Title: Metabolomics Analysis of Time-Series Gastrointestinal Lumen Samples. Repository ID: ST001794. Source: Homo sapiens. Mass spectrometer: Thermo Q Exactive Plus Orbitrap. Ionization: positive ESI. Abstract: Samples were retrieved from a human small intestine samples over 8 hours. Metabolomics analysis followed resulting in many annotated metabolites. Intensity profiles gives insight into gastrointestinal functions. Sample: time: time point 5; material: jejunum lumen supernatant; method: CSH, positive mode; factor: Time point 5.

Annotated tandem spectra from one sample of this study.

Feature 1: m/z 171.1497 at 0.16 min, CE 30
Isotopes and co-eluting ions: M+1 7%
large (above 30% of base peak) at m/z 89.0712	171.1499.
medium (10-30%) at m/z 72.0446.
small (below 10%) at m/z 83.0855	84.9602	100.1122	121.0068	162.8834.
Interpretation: Ion C9H19N2O+, likely [M+H]+ of C9H18N2O; structure open.
Fragment ions: 171.1499 = precursor | 100.1122 = C6H14N+ (C3H5NO lost) | 89.0712 = C3H9N2O+ (C6H10 lost) | 83.0855 = C6H11+ (C3H8N2O lost) | 72.0446 = C3H6NO+ (C6H13N lost)
Ranked candidates for C9H18N2O [M+H]+: 3-Cyclohexyl-1,1-dimethylurea, CN(C)C(=O)NC1CCCCC1 0.14 | other 0.86

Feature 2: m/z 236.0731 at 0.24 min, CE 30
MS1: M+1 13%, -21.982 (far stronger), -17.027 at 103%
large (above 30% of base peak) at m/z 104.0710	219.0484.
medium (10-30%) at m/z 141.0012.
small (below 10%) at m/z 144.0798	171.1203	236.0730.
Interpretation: No confident match or formula.

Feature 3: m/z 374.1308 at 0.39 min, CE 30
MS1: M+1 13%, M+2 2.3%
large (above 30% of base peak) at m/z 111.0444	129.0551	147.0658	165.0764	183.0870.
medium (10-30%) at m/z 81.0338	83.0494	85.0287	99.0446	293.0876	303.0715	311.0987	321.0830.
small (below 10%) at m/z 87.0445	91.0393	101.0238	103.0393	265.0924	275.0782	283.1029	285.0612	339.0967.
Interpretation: Ion C12H24NO12+, likely [M+NH4]+ of C12H20O12; structure open.
Fragment ions: 321.0830 = C12H17O10+ (2 H2O + NH3 lost) | 311.0987 = C11H19O10+ (CH5NO2 lost) | 303.0715 = C12H15O9+ (H9NO3 lost) | 293.0876 = C11H17O9+ (CH7NO3 lost) | 283.1029 = C10H19O9+ (C2H5NO3 lost) | 265.0924 = C10H17O8+ (C2H7NO4 lost) | 183.0870 = C6H15O6+ (C6H9NO6 lost) | 165.0764 = C6H13O5+ | 147.0658 = C6H11O4+ | 129.0551 = C6H9O3+ | 111.0444 = C6H7O2+ | 103.0393 = C4H7O3+ | 101.0238 = C4H5O3+ | 99.0446 = C5H7O2+ | 91.0393 = C3H7O3+ | 87.0445 = C4H7O2+ | 85.0287 = C4H5O2+ | 83.0494 = C5H7O+ | 81.0338 = C5H5O+

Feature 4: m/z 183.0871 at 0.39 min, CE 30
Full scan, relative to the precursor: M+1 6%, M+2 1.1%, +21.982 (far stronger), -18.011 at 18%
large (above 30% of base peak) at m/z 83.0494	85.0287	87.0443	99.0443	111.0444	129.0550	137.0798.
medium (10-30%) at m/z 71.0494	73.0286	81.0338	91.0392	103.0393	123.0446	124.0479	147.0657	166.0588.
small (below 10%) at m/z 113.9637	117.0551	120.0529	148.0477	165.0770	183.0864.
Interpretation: Ion formula C6H15O6+; adduct and structure open. Likely class: Organooxygen compounds.
Fragment ions: 183.0864 = precursor | 165.0770 = C6H13O5+ (H2O lost) | 147.0657 = C6H11O4+ (2 H2O lost) | 129.0550 = C6H9O3+ (3 H2O lost) | 117.0551 = C5H9O3+ (CH6O3 lost) | 111.0444 = C6H7O2+ (H8O4 lost) | 103.0393 = C4H7O3+ (C2H8O3 lost) | 99.0443 = C5H7O2+ (CH8O4 lost) | 91.0392 = C3H7O3+ (C3H8O3 lost) | 87.0443 = C4H7O2+ (C2H8O4 lost) | 85.0287 = C4H5O2+ (C2H10O4 lost) | 83.0494 = C5H7O+ (CH8O5 lost) | 81.0338 = C5H5O+ (CH10O5 lost) | 73.0286 = C3H5O2+ (C3H10O4 lost) | 71.0494 = C4H7O+ (C2H8O5 lost)

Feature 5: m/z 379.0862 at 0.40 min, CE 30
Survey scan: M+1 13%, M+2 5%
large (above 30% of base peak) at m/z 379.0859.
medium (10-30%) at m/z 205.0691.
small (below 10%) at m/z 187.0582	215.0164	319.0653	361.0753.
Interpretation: Ion formula C12H20NaO12+; adduct and structure open.
Fragment ions: 379.0859 = precursor | 361.0753 = C12H18NaO11+ (H2O lost) | 319.0653 = C10H16NaO10+ (C2H4O2 lost) | 215.0164 = C6H8NaO7+ (C6H12O5 lost) | 205.0691 = C6H14NaO6+ (C6H6O6 lost) | 187.0582 = C6H12NaO5+ (C6H8O7 lost)

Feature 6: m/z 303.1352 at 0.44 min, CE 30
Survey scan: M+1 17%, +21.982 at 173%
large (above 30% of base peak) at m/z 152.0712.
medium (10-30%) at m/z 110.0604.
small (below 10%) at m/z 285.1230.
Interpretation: Ion formula C16H19N2O4+; adduct and structure open.
Fragment ions: 152.0712 = C8H10NO2+ (C8H9NO2 lost) | 110.0604 = C6H8NO+ (C10H11NO3 lost)

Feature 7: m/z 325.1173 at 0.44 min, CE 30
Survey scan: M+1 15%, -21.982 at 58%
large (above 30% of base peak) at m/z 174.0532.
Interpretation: Ion formula C16H18N2NaO4+; adduct and structure open. This ion alone may not settle the call.
Fragment ions: 174.0532 = C8H9NNaO2+ (C8H9NO2 lost)

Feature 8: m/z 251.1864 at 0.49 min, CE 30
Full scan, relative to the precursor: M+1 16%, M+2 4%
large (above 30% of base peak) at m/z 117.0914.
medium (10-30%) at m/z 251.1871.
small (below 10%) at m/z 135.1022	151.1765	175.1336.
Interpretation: Ion C12H27O5+, likely [M+H]+ of C12H26O5; structure open. Likely class: Organooxygen compounds.
Fragment ions: 251.1871 = precursor | 175.1336 = C9H19O3+ (C3H8O2 lost) | 135.1022 = C6H15O3+ (C6H12O2 lost) | 117.0914 = C6H13O2+ (C6H14O3 lost)
Ranked candidates for C12H26O5 [M+H]+: CC(O)COCC(C)OC(C)COCC(C)O 0.29 | Tetrapropylene glycol, CC(O)COC(C)COC(C)COC(C)CO 0.18 | CC(O)COC(C)COCC(C)OCC(C)O 0.17 | 1-[2-[2-(2-hydroxypropoxy)propoxy]propoxy]propan-2-ol, CC(O)COCC(C)OCC(C)OCC(C)O 0.09 | 3-[3-[3-(3-hydroxypropoxy)propoxy]propoxy]propan-1-ol, OCCCOCCCOCCCOCCCO 0.09 | other 0.18
